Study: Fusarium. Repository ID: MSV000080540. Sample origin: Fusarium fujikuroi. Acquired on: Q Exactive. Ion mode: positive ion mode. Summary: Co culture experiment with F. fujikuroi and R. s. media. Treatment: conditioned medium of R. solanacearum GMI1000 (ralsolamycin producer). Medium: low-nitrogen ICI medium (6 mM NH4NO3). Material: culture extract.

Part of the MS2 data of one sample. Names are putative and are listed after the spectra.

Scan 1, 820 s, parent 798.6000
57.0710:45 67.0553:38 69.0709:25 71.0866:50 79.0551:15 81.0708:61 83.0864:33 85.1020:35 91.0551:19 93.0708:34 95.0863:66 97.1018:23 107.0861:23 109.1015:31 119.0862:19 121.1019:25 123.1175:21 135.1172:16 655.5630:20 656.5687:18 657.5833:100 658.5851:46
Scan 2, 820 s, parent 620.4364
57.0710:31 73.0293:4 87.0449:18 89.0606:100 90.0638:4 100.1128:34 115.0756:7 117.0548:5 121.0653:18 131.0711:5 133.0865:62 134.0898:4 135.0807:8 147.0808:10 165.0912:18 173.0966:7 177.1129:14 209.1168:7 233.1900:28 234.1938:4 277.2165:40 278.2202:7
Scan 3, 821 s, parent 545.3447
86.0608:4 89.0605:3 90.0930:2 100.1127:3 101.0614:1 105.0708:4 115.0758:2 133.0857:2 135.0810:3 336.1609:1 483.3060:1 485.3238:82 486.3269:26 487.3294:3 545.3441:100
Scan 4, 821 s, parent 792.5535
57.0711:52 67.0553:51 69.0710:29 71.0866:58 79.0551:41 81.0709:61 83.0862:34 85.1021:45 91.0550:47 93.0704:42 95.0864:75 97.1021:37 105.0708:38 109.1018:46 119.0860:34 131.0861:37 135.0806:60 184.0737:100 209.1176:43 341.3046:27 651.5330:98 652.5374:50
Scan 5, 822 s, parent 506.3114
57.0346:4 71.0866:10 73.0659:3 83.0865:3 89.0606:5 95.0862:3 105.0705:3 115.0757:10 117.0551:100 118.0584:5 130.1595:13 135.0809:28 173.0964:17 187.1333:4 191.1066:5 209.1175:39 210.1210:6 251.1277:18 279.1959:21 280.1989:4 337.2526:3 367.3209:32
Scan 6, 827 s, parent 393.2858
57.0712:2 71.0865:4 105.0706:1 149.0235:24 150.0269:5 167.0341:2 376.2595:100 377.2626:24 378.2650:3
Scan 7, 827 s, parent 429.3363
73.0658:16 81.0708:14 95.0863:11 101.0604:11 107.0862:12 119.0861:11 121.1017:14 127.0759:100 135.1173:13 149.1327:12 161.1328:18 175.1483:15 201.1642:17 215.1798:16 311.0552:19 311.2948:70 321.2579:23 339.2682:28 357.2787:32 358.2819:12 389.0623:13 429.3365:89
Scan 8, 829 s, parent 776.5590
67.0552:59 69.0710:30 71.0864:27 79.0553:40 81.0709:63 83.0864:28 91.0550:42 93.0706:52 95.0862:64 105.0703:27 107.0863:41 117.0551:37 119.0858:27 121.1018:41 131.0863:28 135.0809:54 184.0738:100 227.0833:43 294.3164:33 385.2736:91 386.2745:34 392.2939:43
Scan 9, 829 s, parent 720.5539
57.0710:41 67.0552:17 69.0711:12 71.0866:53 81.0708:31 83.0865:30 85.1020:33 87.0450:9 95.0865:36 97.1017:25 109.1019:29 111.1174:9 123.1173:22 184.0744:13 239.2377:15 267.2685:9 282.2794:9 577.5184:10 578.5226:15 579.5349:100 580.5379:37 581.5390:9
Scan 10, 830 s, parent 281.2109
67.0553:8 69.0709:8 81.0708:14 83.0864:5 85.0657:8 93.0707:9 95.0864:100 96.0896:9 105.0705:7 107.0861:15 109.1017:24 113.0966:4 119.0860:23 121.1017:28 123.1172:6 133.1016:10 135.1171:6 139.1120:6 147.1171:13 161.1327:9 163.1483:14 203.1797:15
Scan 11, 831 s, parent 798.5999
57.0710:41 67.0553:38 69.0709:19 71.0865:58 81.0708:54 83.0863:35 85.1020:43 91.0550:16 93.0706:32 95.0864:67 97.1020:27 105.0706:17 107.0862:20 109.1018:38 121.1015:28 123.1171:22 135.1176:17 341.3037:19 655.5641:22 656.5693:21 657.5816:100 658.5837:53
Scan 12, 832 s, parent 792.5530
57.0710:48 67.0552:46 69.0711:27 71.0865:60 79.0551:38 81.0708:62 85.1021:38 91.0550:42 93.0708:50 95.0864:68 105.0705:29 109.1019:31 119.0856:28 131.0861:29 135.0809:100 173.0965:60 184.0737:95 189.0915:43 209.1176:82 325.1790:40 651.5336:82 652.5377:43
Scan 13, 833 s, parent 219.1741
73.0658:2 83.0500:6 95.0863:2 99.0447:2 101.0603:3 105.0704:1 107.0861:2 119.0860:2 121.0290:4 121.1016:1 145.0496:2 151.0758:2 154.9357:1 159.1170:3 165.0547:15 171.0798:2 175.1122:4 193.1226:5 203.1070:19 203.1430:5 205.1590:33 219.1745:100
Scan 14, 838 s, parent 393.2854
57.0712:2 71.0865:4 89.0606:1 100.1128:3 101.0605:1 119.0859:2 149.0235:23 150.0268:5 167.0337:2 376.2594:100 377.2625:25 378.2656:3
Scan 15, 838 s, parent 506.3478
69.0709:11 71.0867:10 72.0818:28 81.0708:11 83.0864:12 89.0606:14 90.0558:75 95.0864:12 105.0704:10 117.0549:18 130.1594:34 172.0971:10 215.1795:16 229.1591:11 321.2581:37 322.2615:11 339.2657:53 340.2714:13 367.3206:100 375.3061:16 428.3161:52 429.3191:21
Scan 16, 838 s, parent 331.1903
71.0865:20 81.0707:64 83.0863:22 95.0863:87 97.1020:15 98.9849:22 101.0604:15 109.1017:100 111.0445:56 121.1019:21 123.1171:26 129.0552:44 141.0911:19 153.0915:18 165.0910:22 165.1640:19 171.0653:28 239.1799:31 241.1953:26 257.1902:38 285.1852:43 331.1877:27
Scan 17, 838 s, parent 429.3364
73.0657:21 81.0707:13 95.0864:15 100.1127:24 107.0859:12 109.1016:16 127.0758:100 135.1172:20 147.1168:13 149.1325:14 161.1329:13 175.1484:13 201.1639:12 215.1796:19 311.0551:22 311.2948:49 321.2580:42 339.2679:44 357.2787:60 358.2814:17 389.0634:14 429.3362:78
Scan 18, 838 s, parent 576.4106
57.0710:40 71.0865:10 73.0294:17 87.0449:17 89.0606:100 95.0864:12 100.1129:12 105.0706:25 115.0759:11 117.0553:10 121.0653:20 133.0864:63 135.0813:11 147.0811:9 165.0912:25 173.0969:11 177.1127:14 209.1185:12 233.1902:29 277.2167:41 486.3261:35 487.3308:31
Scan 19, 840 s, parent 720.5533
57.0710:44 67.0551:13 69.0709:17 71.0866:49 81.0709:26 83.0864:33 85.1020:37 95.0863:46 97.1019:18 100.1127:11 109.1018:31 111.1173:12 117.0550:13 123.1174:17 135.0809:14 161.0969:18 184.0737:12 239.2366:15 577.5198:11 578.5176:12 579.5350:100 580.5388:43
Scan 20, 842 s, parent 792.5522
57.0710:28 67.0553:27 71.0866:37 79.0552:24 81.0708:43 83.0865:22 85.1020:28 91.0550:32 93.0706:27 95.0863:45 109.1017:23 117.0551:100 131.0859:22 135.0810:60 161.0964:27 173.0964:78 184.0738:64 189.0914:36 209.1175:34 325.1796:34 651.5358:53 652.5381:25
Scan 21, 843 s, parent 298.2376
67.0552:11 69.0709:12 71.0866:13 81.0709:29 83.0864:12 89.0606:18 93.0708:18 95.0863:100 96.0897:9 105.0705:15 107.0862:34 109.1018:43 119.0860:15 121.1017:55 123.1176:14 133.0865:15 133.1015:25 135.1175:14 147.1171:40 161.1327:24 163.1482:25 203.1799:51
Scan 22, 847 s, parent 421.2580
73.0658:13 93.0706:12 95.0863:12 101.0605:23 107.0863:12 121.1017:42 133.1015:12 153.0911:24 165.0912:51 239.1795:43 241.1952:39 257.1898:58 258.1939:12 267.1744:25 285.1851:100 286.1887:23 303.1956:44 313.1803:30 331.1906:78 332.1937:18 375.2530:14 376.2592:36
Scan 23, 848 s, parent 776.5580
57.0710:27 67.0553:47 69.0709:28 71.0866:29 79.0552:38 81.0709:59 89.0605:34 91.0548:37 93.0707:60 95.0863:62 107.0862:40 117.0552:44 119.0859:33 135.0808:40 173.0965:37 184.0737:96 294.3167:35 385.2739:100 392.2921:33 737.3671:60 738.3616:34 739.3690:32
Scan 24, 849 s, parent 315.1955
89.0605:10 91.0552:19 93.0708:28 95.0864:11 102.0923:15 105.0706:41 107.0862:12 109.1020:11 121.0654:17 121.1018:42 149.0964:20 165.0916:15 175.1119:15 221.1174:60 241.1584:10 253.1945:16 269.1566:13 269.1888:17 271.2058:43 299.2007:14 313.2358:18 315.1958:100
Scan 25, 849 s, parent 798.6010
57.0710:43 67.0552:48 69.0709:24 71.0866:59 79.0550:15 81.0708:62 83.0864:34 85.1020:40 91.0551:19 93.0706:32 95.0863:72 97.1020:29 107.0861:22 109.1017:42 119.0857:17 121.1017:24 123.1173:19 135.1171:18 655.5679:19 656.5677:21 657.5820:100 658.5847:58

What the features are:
1 (798.6000): Ion formula C45H85NO8P+; adduct and structure open. Likely class: Glycerophospholipids.
2 (620.4364): Ion formula C32H62NO10+; adduct and structure open.
3 (545.3447): Ion C30H50NaO7+, likely [M+Na]+ of C30H50O7; structure open. Likely class: Steroids and steroid derivatives.
4 (792.5535): Ion formula C45H79NO8P+; adduct and structure open. Likely class: Glycerophospholipids.
5 (506.3114): Ion C28H44NO7+, likely [M+NH4]+ of C28H40O7; structure open.
6 (393.2858): Best ion formula, uncertain: C21H37N4O3+.
Chance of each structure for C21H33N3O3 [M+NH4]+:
  CC(C)(C)C(=O)Nc1cc(NC(=O)C(C)(C)C)cc(NC(=O)C(C)(C)C)c1 25%
  none of these 75%
7 (429.3363): Ion formula C28H45O3+; adduct and structure open. Likely class: Steroids and steroid derivatives.
8 (776.5590): Ion formula C45H79NO7P+; adduct and structure open. Likely class: Glycerophospholipids.
9 (720.5539): Ion formula C39H79NO8P+; adduct and structure open. Likely class: Glycerophospholipids.
10 (281.2109): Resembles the [M+H-H2O]+ spectrum of FA 18:2;O (m/z 279.2319); the precursor differs by +O -CH2. That gives C17H29O3+. The formula is firmer than the structure.
11 (798.5999): Ion formula C45H85NO8P+; adduct and structure open. Likely class: Glycerophospholipids.
12 (792.5530): Ion formula C45H79NO8P+; adduct and structure open. Likely class: Glycerophospholipids.
13 (219.1741): Ion formula C15H23O+; adduct and structure open.
Chance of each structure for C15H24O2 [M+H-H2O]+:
  2,6-di-tert-butyl-4-methoxyphenol, COc1cc(C(C)(C)C)c(O)c(C(C)(C)C)c1 12%
  3,5-Di-tert-butyl-4-hydroxybenzyl alcohol, CC(C)(C)c1cc(CO)cc(C(C)(C)C)c1O 10%
  none of these 78%
14 (393.2854): Best ion formula, uncertain: C21H37N4O3+.
Chance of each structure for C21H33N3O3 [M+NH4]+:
  CC(C)(C)C(=O)Nc1cc(NC(=O)C(C)(C)C)cc(NC(=O)C(C)(C)C)c1 25%
  none of these 75%
15 (506.3478): Ion C29H48NO6+, likely [M+H]+ of C29H47NO6; structure open. Likely class: Steroids and steroid derivatives.
16 (331.1903): Ion formula C20H27O4+; adduct and structure open. This ion alone may not settle the call.
17 (429.3364): Ion formula C28H45O3+; adduct and structure open. Likely class: Steroids and steroid derivatives.
18 (576.4106): Ion formula C30H58NO9+; adduct and structure open. Likely class: Phenol ethers.
19 (720.5533): Ion formula C39H79NO8P+; adduct and structure open. Likely class: Glycerophospholipids.
20 (792.5522): Ion formula C45H79NO8P+; adduct and structure open. Likely class: Glycerophospholipids.
21 (298.2376): Ion C17H32NO3+, likely [M+NH4]+ of C17H28O3; structure open.
22 (421.2580): Ion formula C24H37O6+; adduct and structure open.
23 (776.5580): Ion formula C45H79NO7P+; adduct and structure open. Likely class: Glycerophospholipids.
24 (315.1955): Ion formula C20H27O3+; adduct and structure open.
25 (798.6010): Ion formula C45H85NO8P+; adduct and structure open. Likely class: Glycerophospholipids.
